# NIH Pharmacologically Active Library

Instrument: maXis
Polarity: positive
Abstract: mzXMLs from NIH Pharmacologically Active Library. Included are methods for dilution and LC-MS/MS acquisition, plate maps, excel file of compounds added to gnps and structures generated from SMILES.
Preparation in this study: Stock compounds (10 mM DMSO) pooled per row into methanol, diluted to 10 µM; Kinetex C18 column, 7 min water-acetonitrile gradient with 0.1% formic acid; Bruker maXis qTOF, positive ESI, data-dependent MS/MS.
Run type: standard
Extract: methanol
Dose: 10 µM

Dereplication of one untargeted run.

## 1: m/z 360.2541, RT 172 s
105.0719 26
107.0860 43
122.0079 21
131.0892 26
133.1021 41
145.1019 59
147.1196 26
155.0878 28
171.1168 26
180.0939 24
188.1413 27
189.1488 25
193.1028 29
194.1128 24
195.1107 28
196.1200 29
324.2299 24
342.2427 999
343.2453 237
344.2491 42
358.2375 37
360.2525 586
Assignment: Likely formula C22H33NO3 ([M+H]+, ion C22H34NO3+).
Assigned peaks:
  107.0860: C8H11+
  133.1021: C10H13+
  145.1019: C11H13+
  342.2427: C22H32NO2+ (H2O lost)
  360.2525: C22H34NO3+ precursor
Candidates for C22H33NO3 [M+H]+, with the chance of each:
  0.25 Napelline, C=C1C2CC3(C1O)C1CC4C5(C)CCC(O)C4(C1N(CC)C5)C3CC2O
  0.75 none of these

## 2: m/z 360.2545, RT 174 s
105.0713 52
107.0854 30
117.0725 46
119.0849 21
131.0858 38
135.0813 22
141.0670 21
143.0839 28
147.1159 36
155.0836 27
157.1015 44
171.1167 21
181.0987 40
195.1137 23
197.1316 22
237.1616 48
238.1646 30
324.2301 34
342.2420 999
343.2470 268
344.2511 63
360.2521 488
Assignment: Likely formula C22H33NO3 ([M+H]+, ion C22H34NO3+).
Assigned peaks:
  105.0713: C8H9+
  157.1015: C12H13+
  181.0987: C14H13+
  342.2420: C22H32NO2+ (H2O lost)
  360.2521: C22H34NO3+ precursor
Candidates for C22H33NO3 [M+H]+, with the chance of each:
  0.25 Napelline, C=C1C2CC3(C1O)C1CC4C5(C)CCC(O)C4(C1N(CC)C5)C3CC2O
  0.75 none of these

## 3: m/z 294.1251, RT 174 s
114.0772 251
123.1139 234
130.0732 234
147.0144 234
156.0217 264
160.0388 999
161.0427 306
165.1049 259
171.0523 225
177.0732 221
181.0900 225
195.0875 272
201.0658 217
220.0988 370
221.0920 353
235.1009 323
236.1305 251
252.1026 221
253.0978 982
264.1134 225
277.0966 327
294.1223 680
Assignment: The ion is C17H16N3O2+.
Assigned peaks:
  160.0388: C9H6NO2+
  201.0658: C11H9N2O2+ (C6H7N lost)
  252.1026: C16H14NO2+ (CH2N2 lost)
  253.0978: C15H13N2O2+ (C2H3N lost)
  264.1134: C16H14N3O+ (CH2O lost)
  277.0966: C17H13N2O2+ (NH3 lost)
  294.1223: C17H16N3O2+ precursor

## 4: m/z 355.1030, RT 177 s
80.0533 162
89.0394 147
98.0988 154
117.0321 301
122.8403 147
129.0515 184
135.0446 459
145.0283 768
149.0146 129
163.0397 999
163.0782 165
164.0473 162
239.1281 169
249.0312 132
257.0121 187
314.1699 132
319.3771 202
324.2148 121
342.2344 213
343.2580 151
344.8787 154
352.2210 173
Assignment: The ion is C16H19O9+.
Assigned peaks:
  89.0394: C7H5+
  117.0321: C8H5O+
  135.0446: C8H7O2+
  145.0283: C9H5O2+
  163.0397: C9H7O3+
  239.1281: C13H19O4+

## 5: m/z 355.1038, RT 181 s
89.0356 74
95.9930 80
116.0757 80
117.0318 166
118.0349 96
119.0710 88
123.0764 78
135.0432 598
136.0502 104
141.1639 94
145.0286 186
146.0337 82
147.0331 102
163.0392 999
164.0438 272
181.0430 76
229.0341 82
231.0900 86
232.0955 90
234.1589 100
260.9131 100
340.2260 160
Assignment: The ion is C16H19O9+. Likely class: Cinnamic acids and derivatives.
Assigned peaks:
  117.0318: C8H5O+
  119.0710: C5H11O3+
  135.0432: C8H7O2+
  145.0286: C9H5O2+
  163.0392: C9H7O3+
  229.0341: C9H9O7+
Candidates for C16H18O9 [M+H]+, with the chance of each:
  0.10 Chlorogenic Acid, O=C(C=Cc1ccc(O)c(O)c1)OC1CC(O)(C(=O)O)CC(O)C1O
  0.07 O=C(C=Cc1ccc(O)c(O)c1)OC1CC(O)CC(O)(C(=O)O)C1O
  0.04 O=C(C=Cc1ccc(O)c(O)c1)OC1CC(O)C(C(=O)O)C(O)C1O
  0.03 Cryptochlorogenic acid, O=C(C=Cc1ccc(O)c(O)c1)OC1C(O)CC(O)(C(=O)O)CC1O
  0.76 none of these

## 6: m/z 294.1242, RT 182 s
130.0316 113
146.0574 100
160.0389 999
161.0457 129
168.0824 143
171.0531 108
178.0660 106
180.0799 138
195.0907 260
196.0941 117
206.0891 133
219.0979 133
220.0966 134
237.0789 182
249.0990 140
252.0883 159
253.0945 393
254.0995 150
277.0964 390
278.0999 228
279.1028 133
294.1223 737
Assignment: The ion is C17H16N3O2+. Likely class: Benzodiazepines.
Assigned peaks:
  160.0389: C9H6NO2+
  171.0531: C10H7N2O+
  178.0660: C13H8N+
  180.0799: C13H10N+
  195.0907: C13H11N2+ (C4H5NO2 lost)
  249.0990: C16H13N2O+ (CH3NO lost)
  253.0945: C15H13N2O2+ (C2H3N lost)
  277.0964: C17H13N2O2+ (NH3 lost)
  294.1223: C17H16N3O2+ precursor

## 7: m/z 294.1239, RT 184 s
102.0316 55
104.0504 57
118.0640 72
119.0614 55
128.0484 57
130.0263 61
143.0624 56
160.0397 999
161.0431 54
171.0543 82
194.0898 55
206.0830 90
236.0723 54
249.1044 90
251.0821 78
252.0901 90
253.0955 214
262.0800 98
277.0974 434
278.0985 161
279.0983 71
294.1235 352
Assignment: C17H15N3O2, seen as [M+H]+; assigned to CC1=NN=C(c2ccc(N)cc2)c2cc3c(cc2C1)OCO3.
Assigned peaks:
  104.0504: C7H6N+
  118.0640: C8H8N+
  119.0614: C7H7N2+
  128.0484: C9H6N+
  160.0397: C9H6NO2+
  171.0543: C10H7N2O+
  194.0898: C9H12N3O2+
  236.0723: C15H10NO2+ (C2H6N2 lost)
  249.1044: C16H13N2O+ (CH3NO lost)
  251.0821: C15H11N2O2+ (C2H5N lost)
  253.0955: C15H13N2O2+ (C2H3N lost)
  277.0974: C17H13N2O2+ (NH3 lost)
  294.1235: C17H16N3O2+ precursor
Candidates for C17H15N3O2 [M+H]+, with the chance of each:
  0.94 CC1=NN=C(c2ccc(N)cc2)c2cc3c(cc2C1)OCO3
  0.03 CC1=NN=C(c2ccccc2N)c2cc3c(cc2C1)OCO3
  0.03 none of these

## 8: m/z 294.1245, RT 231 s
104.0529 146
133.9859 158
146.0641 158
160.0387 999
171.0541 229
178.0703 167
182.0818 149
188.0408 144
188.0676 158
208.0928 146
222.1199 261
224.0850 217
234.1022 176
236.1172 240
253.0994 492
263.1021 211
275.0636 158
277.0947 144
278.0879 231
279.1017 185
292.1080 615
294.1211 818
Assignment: The ion is C17H16N3O2+.
Assigned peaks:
  160.0387: C9H6NO2+
  171.0541: C10H7N2O+
  234.1022: C15H12N3+ (C2H4O2 lost)
  236.1172: C15H14N3+ (C2H2O2 lost)
  253.0994: C15H13N2O2+ (C2H3N lost)
  277.0947: C17H13N2O2+ (NH3 lost)
  294.1211: C17H16N3O2+ precursor

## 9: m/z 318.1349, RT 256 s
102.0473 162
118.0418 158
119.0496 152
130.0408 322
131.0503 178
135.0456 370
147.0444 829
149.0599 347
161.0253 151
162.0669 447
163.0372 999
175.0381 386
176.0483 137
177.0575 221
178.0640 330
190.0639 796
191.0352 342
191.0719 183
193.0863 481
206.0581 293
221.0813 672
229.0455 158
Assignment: C17H19NO5, seen as [M+H]+; assigned to Piperlongumine, COc1cc(C=CC(=O)N2CCC=CC2=O)cc(OC)c1OC. Likely class: Cinnamic acids and derivatives.
Assigned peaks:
  119.0496: C8H7O+
  131.0503: C9H7O+
  147.0444: C9H7O2+ coumaroyl acylium
  149.0599: C9H9O2+
  163.0372: C9H7O3+ caffeoyl acylium
  175.0381: C10H7O3+
  190.0639: C14H8N+
  191.0352: C10H7O4+
  193.0863: C11H13O3+ from *C=Cc1cc(OC)c(OC)c(OC)c1
  206.0581: C14H8NO+
  221.0813: C12H13O4+ from *C(=O)C=Cc1cc(OC)c(OC)c(OC)c1
Candidates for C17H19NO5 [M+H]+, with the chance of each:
  0.96 Piperlongumine, COc1cc(C=CC(=O)N2CCC=CC2=O)cc(OC)c1OC
  0.04 none of these

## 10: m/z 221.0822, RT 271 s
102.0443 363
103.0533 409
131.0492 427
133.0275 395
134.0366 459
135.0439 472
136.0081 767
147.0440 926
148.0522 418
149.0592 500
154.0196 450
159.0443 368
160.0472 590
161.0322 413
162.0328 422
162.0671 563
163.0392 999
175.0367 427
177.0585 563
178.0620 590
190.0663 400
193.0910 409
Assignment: The ion is C12H13O4+. May be an in-source fragment.
Assigned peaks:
  103.0533: C8H7+
  131.0492: C9H7O+ (C3H6O3 lost)
  133.0275: C8H5O2+ (C4H8O2 lost)
  135.0439: C8H7O2+ (C4H6O2 lost)
  147.0440: C9H7O2+ (C3H6O2 lost)
  149.0592: C9H9O2+ (C3H4O2 lost)
  159.0443: C10H7O2+ (C2H6O2 lost)
  163.0392: C9H7O3+ (C3H6O lost)
  175.0367: C10H7O3+ (C2H6O lost)

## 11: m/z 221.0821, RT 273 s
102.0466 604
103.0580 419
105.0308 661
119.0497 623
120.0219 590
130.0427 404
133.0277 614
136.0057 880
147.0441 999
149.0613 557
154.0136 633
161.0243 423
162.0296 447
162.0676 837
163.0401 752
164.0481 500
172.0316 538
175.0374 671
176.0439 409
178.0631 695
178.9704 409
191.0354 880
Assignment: The ion is C12H13O4+. May be an in-source fragment.
Assigned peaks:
  119.0497: C8H7O+
  133.0277: C8H5O2+ (C4H8O2 lost)
  147.0441: C9H7O2+ (C3H6O2 lost)
  161.0243: C9H5O3+ (C3H8O lost)
  163.0401: C9H7O3+ (C3H6O lost)
  175.0374: C10H7O3+ (C2H6O lost)
  191.0354: C10H7O4+ (C2H6 lost)

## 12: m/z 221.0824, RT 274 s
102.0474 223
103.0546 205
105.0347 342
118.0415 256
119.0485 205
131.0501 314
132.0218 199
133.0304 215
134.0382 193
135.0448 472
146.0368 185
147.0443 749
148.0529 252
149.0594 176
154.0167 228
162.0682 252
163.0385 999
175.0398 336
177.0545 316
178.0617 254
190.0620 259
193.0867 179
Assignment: The ion is C12H13O4+. Likely class: Cinnamic acids and derivatives. May be an in-source fragment.
Assigned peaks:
  103.0546: C8H7+
  105.0347: C7H5O+
  119.0485: C8H7O+
  131.0501: C9H7O+ (C3H6O3 lost)
  135.0448: C8H7O2+ (C4H6O2 lost)
  147.0443: C9H7O2+ (C3H6O2 lost)
  149.0594: C9H9O2+ (C3H4O2 lost)
  163.0385: C9H7O3+ (C3H6O lost)
  175.0398: C10H7O3+ (C2H6O lost)
  177.0545: C10H9O3+ (C2H4O lost)
  193.0867: C11H13O3+ (CO lost)

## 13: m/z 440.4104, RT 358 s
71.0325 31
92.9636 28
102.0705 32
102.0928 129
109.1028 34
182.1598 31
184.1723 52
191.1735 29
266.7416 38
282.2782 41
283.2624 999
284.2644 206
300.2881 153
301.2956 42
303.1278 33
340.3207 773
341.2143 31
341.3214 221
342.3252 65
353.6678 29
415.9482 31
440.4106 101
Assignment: Likely formula C27H53NO3 ([M+H]+, ion C27H54NO3+).
Assigned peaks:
  102.0928: C5H12NO+
  282.2782: C18H36NO+
  283.2624: C18H35O2+
  300.2881: C18H38NO2+
  340.3207: C21H42NO2+
  440.4106: C27H54NO3+ precursor
Candidates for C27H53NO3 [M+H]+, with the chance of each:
  0.21 CCCCCCCCCCCCCCCC(=O)OCCN1C(C)(C)CC(O)CC1(C)C (in silico)
  0.79 none of these

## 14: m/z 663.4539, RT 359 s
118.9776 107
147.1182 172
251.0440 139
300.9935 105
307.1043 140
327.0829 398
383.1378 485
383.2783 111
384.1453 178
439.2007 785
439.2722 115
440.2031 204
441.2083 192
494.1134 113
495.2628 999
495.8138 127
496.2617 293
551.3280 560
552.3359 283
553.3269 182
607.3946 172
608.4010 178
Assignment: The ion is C42H64O4P+.
Assigned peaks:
  147.1182: C11H15+
  251.0440: C12H12O4P+
  383.1378: C22H24O4P+
  439.2007: C26H32O4P+
  495.2628: C30H40O4P+
  551.3280: C34H48O4P+
  607.3946: C38H56O4P+ (C4H8 lost)
Candidates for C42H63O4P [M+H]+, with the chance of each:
  0.19 Tris(2,4-di-tert-butylphenyl)phosphate, CC(C)(C)c1ccc(OP(=O)(Oc2ccc(C(C)(C)C)cc2C(C)(C)C)Oc2ccc(C(C)(C)C)cc2C(C)(C)C)c(C(C)(C)C)c1
  0.81 none of these

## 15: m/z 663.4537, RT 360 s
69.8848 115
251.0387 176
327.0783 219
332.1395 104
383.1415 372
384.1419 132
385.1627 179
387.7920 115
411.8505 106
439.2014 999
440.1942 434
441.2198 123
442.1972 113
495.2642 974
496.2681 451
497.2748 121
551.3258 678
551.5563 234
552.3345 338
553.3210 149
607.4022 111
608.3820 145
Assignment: The ion is C42H64O4P+.
Assigned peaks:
  383.1415: C22H24O4P+
  439.2014: C26H32O4P+
  441.2198: C26H34O4P+
  495.2642: C30H40O4P+
  497.2748: C30H42O4P+
  551.3258: C34H48O4P+
Candidates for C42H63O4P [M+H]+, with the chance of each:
  0.43 Tris(2,4-di-tert-butylphenyl)phosphate, CC(C)(C)c1ccc(OP(=O)(Oc2ccc(C(C)(C)C)cc2C(C)(C)C)Oc2ccc(C(C)(C)C)cc2C(C)(C)C)c(C(C)(C)C)c1
  0.03 tris(2,5-ditert-butylphenyl) phosphate, CC(C)(C)c1ccc(C(C)(C)C)c(OP(=O)(Oc2cc(C(C)(C)C)ccc2C(C)(C)C)Oc2cc(C(C)(C)C)ccc2C(C)(C)C)c1
  0.54 none of these

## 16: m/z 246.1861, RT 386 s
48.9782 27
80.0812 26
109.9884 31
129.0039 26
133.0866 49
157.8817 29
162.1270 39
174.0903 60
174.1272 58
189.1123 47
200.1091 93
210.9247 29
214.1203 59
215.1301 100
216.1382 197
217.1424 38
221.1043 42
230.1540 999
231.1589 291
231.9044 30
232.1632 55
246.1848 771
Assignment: Likely formula C16H23NO ([M+H]+, ion C16H24NO+).
Assigned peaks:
  174.0903: C11H12NO+ (C5H12 lost)
  174.1272: C12H16N+ (C4H8O lost)
  216.1382: C14H18NO+ (C2H6 lost)
  230.1540: C15H20NO+ (CH4 lost)
  246.1848: C16H24NO+ precursor
Candidates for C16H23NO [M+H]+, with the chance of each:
  0.33 5,7-ditert-butyl-2-methyl-1,3-benzoxazole, Cc1nc2cc(C(C)(C)C)cc(C(C)(C)C)c2o1
  0.04 6,8-ditert-butyl-2H-pyrano[2,3-c]pyridine, CC(C)(C)c1cc2c(c(C(C)(C)C)n1)OCC=C2
  0.63 none of these

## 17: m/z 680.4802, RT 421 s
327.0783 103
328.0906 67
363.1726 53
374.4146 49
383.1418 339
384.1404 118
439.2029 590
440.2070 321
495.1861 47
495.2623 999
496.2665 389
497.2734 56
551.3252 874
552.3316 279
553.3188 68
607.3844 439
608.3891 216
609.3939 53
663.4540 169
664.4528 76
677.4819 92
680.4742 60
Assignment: The ion is C42H67NO4P+. Likely class: Organic phosphoric acids and derivatives.
Assigned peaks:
  383.1418: C22H24O4P+
  439.2029: C26H32O4P+
  495.2623: C30H40O4P+
  551.3252: C34H48O4P+
  607.3844: C38H56O4P+ (C4H11N lost)
  663.4540: C42H64O4P+ (NH3 lost)
  664.4528: C41H63NO4P+ (CH4 lost)
  680.4742: C42H67NO4P+ precursor

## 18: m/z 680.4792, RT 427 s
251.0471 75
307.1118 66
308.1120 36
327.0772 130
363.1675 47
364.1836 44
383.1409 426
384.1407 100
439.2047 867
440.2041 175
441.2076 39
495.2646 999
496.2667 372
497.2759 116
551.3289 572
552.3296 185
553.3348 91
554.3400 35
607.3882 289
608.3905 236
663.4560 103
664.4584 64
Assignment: The ion is C42H67NO4P+. Likely class: Organic phosphoric acids and derivatives.
Assigned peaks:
  363.1675: C20H28O4P+
  383.1409: C22H24O4P+
  439.2047: C26H32O4P+
  495.2646: C30H40O4P+
  497.2759: C30H42O4P+
  551.3289: C34H48O4P+
  607.3882: C38H56O4P+ (C4H11N lost)
  608.3905: C37H55NO4P+ (C5H12 lost)
  663.4560: C42H64O4P+ (NH3 lost)
